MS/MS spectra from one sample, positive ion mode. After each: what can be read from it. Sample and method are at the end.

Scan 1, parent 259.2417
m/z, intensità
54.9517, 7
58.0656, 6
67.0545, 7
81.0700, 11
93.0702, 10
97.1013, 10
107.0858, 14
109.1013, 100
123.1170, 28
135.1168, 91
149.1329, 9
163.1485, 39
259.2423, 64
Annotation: Ion formula C19H31+; adduct and structure open. Elutes at 474 s.
Assigned peaks: 67.0545 C5H7+ loss of C14H24; 81.0700 C6H9+ loss of C13H22; 93.0702 C7H9+ loss of C12H22; 97.1013 C7H13+ loss of C12H18; 107.0858 C8H11+ loss of C11H20; 109.1013 C8H13+ loss of C11H18; 123.1170 C9H15+ loss of C10H16; 135.1168 C10H15+ loss of C9H16; 149.1329 C11H17+ loss of C8H14; 163.1485 C12H19+ loss of C7H12; 259.2423 C19H31+ (precursor)

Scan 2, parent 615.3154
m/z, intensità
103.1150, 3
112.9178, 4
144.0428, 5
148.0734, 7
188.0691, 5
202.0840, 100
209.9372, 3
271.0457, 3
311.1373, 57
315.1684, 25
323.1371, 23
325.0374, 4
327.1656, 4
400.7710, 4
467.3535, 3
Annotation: Likely formula C33H44N4O6 ([M+Na]+, ion C33H44N4NaO6+). Likely class: Tetrapyrroles and derivatives. Elutes at 312 s.
Candidates for C33H44N4O6 [M+Na]+, with the chance of each: C=CC1=C(C)C(Cc2[nH]c(CC3=C(CCC(=O)O)C(C)C(=CC4NC(=O)C(C)C4CC)N3)c(CCC(=O)O)c2C)NC1=O, p=14%; other, p=86%
Assigned peaks: 144.0428 C7H7NNaO+; 148.0734 C7H11NNaO+; 188.0691 C9H11NNaO2+; 202.0840 C10H13NNaO2+; 311.1373 C16H20N2NaO3+; 315.1684 C16H24N2NaO3+; 323.1371 C17H20N2NaO3+

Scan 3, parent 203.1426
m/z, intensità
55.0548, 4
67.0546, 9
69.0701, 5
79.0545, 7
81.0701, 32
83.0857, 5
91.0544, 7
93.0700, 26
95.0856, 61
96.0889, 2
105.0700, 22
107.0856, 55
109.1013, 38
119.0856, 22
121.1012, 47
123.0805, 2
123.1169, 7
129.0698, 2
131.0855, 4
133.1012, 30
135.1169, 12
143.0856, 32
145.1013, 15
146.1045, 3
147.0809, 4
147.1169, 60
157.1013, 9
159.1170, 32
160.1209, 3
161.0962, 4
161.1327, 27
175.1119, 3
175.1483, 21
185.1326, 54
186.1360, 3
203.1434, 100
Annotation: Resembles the [M+H-H2O]+ spectrum of 1-methyl-4-(6-methylhept-5-en-2-yl)-2,3-dioxabicyclo[2.2.2]oct-5-ene (CC(C)=CCCC(C)C12C=CC(C)(CC1)OO2, m/z 219.1743); the precursor differs by -CH4. 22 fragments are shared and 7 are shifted. That gives C14H19O+. The link is tentative. Elutes at 308 s.
Assigned peaks: 55.0548 C4H7+ loss of C10H12O; 67.0546 C5H7+ loss of C9H12O; 69.0701 C5H9+ loss of C9H10O; 79.0545 C6H7+ loss of C8H12O; 81.0701 C6H9+ loss of C8H10O; 83.0857 C6H11+ loss of C8H8O; 91.0544 C7H7+ loss of C7H12O; 93.0700 C7H9+ loss of C7H10O; 95.0856 C7H11+ loss of C7H8O; 105.0700 C8H9+ loss of C6H10O; 107.0856 C8H11+ loss of C6H8O; 109.1013 C8H13+ loss of C6H6O; 119.0856 C9H11+ loss of C5H8O; 121.1012 C9H13+ loss of C5H6O; 123.0805 C8H11O+ loss of C6H8; 123.1169 C9H15+ loss of C5H4O; 129.0698 C10H9+ loss of C4H10O; 131.0855 C10H11+ loss of C4H8O; 133.1012 C10H13+ loss of C4H6O; 135.1169 C10H15+ loss of C4H4O; 143.0856 C11H11+ loss of C3H8O; 145.1013 C11H13+ loss of C3H6O; 147.0809 C10H11O+ loss of C4H8; 147.1169 C11H15+ loss of C3H4O; 157.1013 C12H13+ loss of C2H6O; 159.1170 C12H15+ loss of C2H4O; 161.0962 C11H13O+ loss of C3H6; 161.1327 C12H17+ loss of C2H2O; 175.1483 C13H19+ loss of CO; 185.1326 C14H17+ loss of H2O; 203.1434 C14H19O+ (precursor)

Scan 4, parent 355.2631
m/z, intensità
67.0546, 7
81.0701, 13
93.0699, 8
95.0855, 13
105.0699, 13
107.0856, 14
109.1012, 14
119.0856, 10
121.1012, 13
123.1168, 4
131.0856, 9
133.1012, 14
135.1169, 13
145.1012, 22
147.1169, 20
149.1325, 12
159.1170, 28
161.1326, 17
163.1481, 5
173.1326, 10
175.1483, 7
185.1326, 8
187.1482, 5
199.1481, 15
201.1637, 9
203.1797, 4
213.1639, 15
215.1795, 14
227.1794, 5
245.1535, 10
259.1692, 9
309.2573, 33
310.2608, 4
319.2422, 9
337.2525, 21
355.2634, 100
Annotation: C24H38O4, seen as [M+H-2H2O]+. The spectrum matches 12-Ketolithocholic acid, CC(CCC(=O)O)C1CCC2C3CCC4CC(O)CCC4(C)C3CC(=O)C12C (MSI level 2). Class: Lipids and lipid-like molecules / Steroids and steroid derivatives. Elutes at 313 s.
Assigned peaks: 95.0855 C7H11+; 105.0699 C8H9+; 107.0856 C8H11+; 109.1012 C8H13+; 119.0856 C9H11+; 121.1012 C9H13+; 131.0856 C10H11+; 133.1012 C10H13+; 135.1169 C10H15+; 145.1012 C11H13+; 147.1169 C11H15+; 149.1325 C11H17+; 159.1170 C12H15+ loss of C12H20O2; 161.1326 C12H17+ loss of C12H18O2; 163.1481 C12H19+ loss of C12H16O2; 173.1326 C13H17+ loss of C11H18O2; 175.1483 C13H19+ loss of C11H16O2; 185.1326 C14H17+ loss of C10H18O2; 187.1482 C14H19+ loss of C10H16O2; 199.1481 C15H19+ loss of C9H16O2; 201.1637 C15H21+ loss of C9H14O2; 203.1797 C15H23+ loss of C9H12O2; 213.1639 C16H21+ loss of C8H14O2; 215.1795 C16H23+ loss of C8H12O2; 227.1794 C17H23+ loss of C7H12O2; 245.1535 C16H21O2+ loss of C8H14; 259.1692 C17H23O2+ loss of C7H12; 309.2573 C23H33+ loss of CH2O2; 319.2422 C24H31+ loss of 2 H2O; 337.2525 C24H33O+ loss of H2O; 355.2634 C24H35O2+ (precursor)

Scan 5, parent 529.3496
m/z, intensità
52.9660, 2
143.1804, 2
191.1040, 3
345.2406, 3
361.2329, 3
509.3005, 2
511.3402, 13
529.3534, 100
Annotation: Likely formula C30H50O6 ([M+Na]+, ion C30H50NaO6+). Likely class: Prenol lipids. Elutes at 312 s.
Assigned peaks: 143.1804 C10H23+; 191.1040 C10H16NaO2+; 345.2406 C20H34NaO3+ loss of C10H16O3; 511.3402 C30H48NaO5+ loss of H2O; 529.3534 C30H50NaO6+ (precursor)

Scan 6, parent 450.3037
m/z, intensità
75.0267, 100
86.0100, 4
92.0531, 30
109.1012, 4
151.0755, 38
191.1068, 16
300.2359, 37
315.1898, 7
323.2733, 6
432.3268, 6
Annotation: Likely formula C26H43NO3S ([M+H]+, ion C26H44NO3S+). Elutes at 416 s.
Assigned peaks: 75.0267 C3H7S+; 92.0531 C3H10NS+; 109.1012 C8H13+; 151.0755 C9H11O2+; 191.1068 C12H15O2+; 300.2359 C17H34NOS+ loss of C9H10O2; 323.2733 C24H35+ loss of C2H9NO3S

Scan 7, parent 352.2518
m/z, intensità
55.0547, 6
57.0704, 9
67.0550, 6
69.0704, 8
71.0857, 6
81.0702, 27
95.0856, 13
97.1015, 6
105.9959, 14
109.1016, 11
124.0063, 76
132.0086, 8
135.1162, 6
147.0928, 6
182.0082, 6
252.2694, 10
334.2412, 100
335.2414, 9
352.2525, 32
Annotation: Likely formula C17H37NO4S ([M+H]+, ion C17H38NO4S+). Likely class: Organic sulfonic acids and derivatives. Elutes at 342 s.
Candidates for C17H37NO4S [M+H]+, with the chance of each: Capnine, CC(C)CCCCCCCCCCCC(O)C(N)CS(=O)(=O)O, p=30%; CCCCCCCCCCCCCCC(O)C(N)CS(=O)(=O)O (in silico), p=8%; other, p=62%
Assigned peaks: 55.0547 C4H7+; 57.0704 C4H9+; 67.0550 C5H7+; 69.0704 C5H9+; 71.0857 C5H11+; 81.0702 C6H9+; 95.0856 C7H11+; 97.1015 C7H13+; 105.9959 C2H4NO2S+; 109.1016 C8H13+; 124.0063 C2H6NO3S+; 135.1162 C10H15+; 252.2694 C17H34N+ loss of H4O4S; 334.2412 C17H36NO3S+ loss of H2O; 352.2525 C17H38NO4S+ (precursor)

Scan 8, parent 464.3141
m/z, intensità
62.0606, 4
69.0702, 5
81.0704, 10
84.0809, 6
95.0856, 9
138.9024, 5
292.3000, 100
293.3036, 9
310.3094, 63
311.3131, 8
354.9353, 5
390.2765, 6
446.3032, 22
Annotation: Likely formula C23H46NO6P ([M+H]+, ion C23H47NO6P+). Likely class: Glycerophospholipids. Elutes at 390 s.
Candidates for C23H46NO6P [M+H]+, with the chance of each: CCCCCC=CCC=CCCCCCCCCNCCOP(=O)(O)OCC(O)CO (in silico), p=13%; other, p=87%
Assigned peaks: 62.0606 C2H8NO+; 69.0702 C5H9+; 81.0704 C6H9+; 84.0809 C5H10N+; 95.0856 C7H11+; 292.3000 C20H38N+ loss of C3H9O6P; 390.2765 C20H41NO4P+ loss of C3H6O2; 446.3032 C23H45NO5P+ loss of H2O

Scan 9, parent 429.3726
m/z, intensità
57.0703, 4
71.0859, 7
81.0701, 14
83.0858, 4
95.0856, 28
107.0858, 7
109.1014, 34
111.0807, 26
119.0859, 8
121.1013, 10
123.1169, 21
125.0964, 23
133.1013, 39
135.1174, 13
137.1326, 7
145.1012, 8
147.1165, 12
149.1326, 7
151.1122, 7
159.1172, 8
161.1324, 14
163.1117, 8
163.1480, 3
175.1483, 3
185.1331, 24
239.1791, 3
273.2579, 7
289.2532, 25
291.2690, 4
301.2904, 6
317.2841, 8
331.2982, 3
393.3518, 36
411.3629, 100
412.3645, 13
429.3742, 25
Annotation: Likely formula C29H48O2 ([M+H]+, ion C29H49O2+). Likely class: Steroids and steroid derivatives. Elutes at 465 s.
Assigned peaks: 71.0859 C5H11+; 81.0701 C6H9+; 95.0856 C7H11+; 107.0858 C8H11+; 109.1014 C8H13+; 111.0807 C7H11O+; 119.0859 C9H11+; 121.1013 C9H13+; 123.1169 C9H15+; 125.0964 C8H13O+; 133.1013 C10H13+; 135.1174 C10H15+; 137.1326 C10H17+; 145.1012 C11H13+; 147.1165 C11H15+; 149.1326 C11H17+; 151.1122 C10H15O+; 159.1172 C12H15+; 161.1324 C12H17+; 163.1117 C11H15O+; 185.1331 C14H17+; 273.2579 C20H33+ loss of C9H16O2; 289.2532 C20H33O+ loss of C9H16O; 301.2904 C22H37+ loss of C7H12O2; 317.2841 C22H37O+ loss of C7H12O; 393.3518 C29H45+ loss of 2 H2O; 411.3629 C29H47O+ loss of H2O; 429.3742 C29H49O2+ (precursor)

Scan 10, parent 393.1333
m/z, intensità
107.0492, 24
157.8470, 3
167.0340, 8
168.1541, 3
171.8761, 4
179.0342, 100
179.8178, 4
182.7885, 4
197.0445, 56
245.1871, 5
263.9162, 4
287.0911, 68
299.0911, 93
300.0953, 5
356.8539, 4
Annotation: Ion formula C23H21O6+; adduct and structure open. Elutes at 336 s.
Assigned peaks: 107.0492 C7H7O+; 167.0340 C8H7O4+; 179.0342 C9H7O4+; 197.0445 C9H9O5+ loss of C14H12O; 287.0911 C16H15O5+ loss of C7H6O; 299.0911 C17H15O5+ loss of C6H6O

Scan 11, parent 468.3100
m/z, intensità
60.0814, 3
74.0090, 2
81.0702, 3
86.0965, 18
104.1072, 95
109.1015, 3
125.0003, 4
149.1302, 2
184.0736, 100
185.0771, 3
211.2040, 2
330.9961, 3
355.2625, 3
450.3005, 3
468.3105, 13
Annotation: [M]+ of LPC 14:0, C22H47NO7P; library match, given at the level the spectrum supports. Branching and the place of the chain on the backbone are not determined. Elutes at 337 s.
Assigned peaks: 60.0814 C3H10N+; 86.0965 C5H12N+; 104.1072 C5H14NO+; 125.0003 C2H6O4P+; 184.0736 C5H15NO4P+; 468.3105 C22H47NO7P+ (precursor)

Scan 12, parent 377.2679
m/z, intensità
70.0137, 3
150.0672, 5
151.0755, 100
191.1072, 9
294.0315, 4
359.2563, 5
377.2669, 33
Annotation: Ion formula C23H37O4+; adduct and structure open. Likely class: Benzopyrans. Elutes at 408 s.
Assigned peaks: 151.0755 C9H11O2+; 191.1072 C12H15O2+ loss of C11H22O2; 377.2669 C23H37O4+ (precursor)

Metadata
Source: Rattus norvegicus
Acquired on: Q Exactive
Study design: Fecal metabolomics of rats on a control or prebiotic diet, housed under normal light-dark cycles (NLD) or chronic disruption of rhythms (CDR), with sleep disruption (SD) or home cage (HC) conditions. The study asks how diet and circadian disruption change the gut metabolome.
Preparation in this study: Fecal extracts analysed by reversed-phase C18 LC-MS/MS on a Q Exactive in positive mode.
Treatment: prebiotic diet
Setting: normal light-dark cycle
Material: feces
Dataset: ONR Primary - Rat - fecal
Keywords: ONR, Stool, metabolomics, sleep, GNPS
